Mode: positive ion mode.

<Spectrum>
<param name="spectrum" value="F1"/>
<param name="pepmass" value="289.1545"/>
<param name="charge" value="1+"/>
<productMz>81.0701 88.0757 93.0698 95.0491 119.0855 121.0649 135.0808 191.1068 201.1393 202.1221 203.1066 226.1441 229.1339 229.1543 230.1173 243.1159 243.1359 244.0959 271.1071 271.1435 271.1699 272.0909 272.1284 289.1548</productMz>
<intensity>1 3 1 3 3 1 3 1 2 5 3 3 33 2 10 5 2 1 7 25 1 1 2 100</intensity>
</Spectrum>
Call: Fragments: 271.1435 C16H19N2O2+, 230.1173 C14H16NO2+, 229.1339 C14H17N2O+, 202.1221 C13H16NO+. Likely formula C16H20N2O3 ([M+H]+, ion C16H21N2O3+). RT = 229 s

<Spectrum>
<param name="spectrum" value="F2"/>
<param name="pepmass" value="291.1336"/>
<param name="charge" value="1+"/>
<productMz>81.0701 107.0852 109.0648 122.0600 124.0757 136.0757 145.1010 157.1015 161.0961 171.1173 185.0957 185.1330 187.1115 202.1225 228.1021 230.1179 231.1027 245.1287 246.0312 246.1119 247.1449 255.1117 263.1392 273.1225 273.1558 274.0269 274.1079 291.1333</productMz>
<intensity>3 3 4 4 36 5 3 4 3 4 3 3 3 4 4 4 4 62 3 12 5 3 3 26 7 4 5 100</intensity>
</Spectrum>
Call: Fragment formulas: 245.1287 C14H17N2O2+, 124.0757 C7H10NO+. Composition C15H19N2O4+; not identified further. RT = 241 s

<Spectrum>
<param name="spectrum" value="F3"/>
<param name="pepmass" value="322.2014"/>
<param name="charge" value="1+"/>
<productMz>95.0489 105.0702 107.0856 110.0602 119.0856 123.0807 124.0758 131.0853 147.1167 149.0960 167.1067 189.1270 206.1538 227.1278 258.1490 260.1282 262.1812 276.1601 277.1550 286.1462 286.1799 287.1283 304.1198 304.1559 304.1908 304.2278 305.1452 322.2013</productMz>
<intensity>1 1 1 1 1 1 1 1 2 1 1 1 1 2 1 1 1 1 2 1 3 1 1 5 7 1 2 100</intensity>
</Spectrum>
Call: Assigned ions: 304.1908 C18H26NO3+, 286.1799 C18H24NO2+, 276.1601 C16H22NO3+, 227.1278 C12H19O4+, 206.1538 C13H20NO+, 147.1167 C11H15+. Composition C18H28NO4+; not identified further. RT = 240 s

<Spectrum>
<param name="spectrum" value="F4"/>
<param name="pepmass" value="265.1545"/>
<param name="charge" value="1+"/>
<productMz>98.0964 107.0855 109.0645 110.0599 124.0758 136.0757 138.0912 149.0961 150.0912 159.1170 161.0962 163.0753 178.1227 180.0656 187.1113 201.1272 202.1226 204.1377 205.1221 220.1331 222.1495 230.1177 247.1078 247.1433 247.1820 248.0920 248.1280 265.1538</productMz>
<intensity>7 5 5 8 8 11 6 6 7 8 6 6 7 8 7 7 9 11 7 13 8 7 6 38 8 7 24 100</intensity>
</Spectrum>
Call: Fragment formulas: 248.1280 C14H18NO3+, 247.1433 C14H19N2O2+. Composition C14H21N2O3+; not identified further. RT = 237 s

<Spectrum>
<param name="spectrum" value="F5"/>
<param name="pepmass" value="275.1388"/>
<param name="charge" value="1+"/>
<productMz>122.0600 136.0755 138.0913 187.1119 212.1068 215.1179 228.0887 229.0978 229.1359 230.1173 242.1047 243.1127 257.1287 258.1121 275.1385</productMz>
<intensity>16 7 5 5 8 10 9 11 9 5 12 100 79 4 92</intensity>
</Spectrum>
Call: Composition C15H19N2O3+; not identified further. RT = 239 s

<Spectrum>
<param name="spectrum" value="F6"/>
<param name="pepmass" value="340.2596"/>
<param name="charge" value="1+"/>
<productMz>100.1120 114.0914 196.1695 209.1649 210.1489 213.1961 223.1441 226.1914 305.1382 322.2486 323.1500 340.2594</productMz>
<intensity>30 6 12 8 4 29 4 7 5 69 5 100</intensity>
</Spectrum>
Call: Peaks explained: 322.2486 C18H32N3O2+, 100.1120 C6H14N+. Likely formula C18H33N3O3 ([M+H]+, ion C18H34N3O3+). Class: Lactams. RT = 241 s.
Structure candidates for C18H33N3O3 [M+H]+, most likely first: O=C1CCCCCNC(=O)CCCCC(=O)NCCCCCCN1 (in silico) (17%); O=C1CCCCCNC(=O)CCCCCNC(=O)CCCCCN1 (12%); something else (71%)

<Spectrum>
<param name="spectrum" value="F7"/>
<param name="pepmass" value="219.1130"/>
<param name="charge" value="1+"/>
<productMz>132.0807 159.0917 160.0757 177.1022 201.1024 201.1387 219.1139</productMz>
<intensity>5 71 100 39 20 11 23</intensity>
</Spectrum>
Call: Main product ions: 177.1022 C10H13N2O+, 160.0757 C10H10NO+, 159.0917 C10H11N2+. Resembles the [M+H]+ spectrum of C5:0 Serotonin (CCCCC(=O)NCCc1c[nH]c2ccc(O)cc12, m/z 261.1598); the precursor differs by -C3H6. Ion C12H15N2O2+, neutral C12H14N2O2. The scaffold is a hypothesis. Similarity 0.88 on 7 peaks. RT = 237 s

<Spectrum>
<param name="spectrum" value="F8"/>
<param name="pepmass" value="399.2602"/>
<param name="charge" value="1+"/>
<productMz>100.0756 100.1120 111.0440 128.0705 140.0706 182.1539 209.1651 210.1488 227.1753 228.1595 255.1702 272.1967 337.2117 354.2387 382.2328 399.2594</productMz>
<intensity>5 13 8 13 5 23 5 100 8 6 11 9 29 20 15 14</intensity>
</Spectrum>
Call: Fragments: 354.2387 C18H32N3O4+, 337.2117 C18H29N2O4+, 210.1488 C12H20NO2+, 182.1539 C11H20NO+. Likely formula C19H34N4O5 ([M+H]+, ion C19H35N4O5+). Class: Carboxylic acids and derivatives. RT = 242 s

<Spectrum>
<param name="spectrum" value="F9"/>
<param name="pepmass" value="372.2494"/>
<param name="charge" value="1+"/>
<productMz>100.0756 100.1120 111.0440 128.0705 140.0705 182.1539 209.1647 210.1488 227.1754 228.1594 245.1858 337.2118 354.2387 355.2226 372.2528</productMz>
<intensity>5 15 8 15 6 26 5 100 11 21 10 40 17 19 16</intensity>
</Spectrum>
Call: Likely formula C18H33N3O5 ([M+H]+, ion C18H34N3O5+). Class: Fatty Acyls. RT = 238 s

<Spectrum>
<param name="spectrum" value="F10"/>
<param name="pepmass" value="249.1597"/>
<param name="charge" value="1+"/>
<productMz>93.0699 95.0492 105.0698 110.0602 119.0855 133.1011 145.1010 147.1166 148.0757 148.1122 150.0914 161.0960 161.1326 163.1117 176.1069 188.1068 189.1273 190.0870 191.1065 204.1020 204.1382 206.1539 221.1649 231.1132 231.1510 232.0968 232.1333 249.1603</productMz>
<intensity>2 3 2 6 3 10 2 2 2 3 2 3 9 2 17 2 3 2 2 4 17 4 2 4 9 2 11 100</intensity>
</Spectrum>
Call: Composition C14H21N2O2+; not identified further. RT = 234 s

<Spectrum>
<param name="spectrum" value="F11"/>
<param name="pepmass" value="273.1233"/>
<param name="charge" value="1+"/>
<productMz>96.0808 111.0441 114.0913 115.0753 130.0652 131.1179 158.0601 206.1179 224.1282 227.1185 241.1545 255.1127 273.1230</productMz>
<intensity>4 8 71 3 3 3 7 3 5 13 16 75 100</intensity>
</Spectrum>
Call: Fragment formulas: 255.1127 C15H15N2O2+, 227.1185 C14H15N2O+, 158.0601 C10H8NO+, 114.0913 C6H12NO+, 111.0441 C6H7O2+, 96.0808 C6H10N+. Composition C15H17N2O3+; not identified further. RT = 236 s

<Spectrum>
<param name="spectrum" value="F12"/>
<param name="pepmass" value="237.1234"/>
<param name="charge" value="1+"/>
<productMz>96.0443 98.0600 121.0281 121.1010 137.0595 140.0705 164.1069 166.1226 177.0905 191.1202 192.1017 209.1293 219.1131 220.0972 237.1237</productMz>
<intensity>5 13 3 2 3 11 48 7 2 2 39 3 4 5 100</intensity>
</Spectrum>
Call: Composition C12H17N2O3+; not identified further. RT = 241 s

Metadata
Source given for the study: environmental samples
Mass spectrometer: Q Exactive
Study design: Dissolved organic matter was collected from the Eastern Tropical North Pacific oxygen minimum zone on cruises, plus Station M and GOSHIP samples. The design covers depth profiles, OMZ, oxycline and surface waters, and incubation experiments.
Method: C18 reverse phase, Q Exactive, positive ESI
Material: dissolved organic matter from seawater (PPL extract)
Extract: solid phase extraction (PPL), methanol
Dataset: Lab ETNP 2017 and 2018
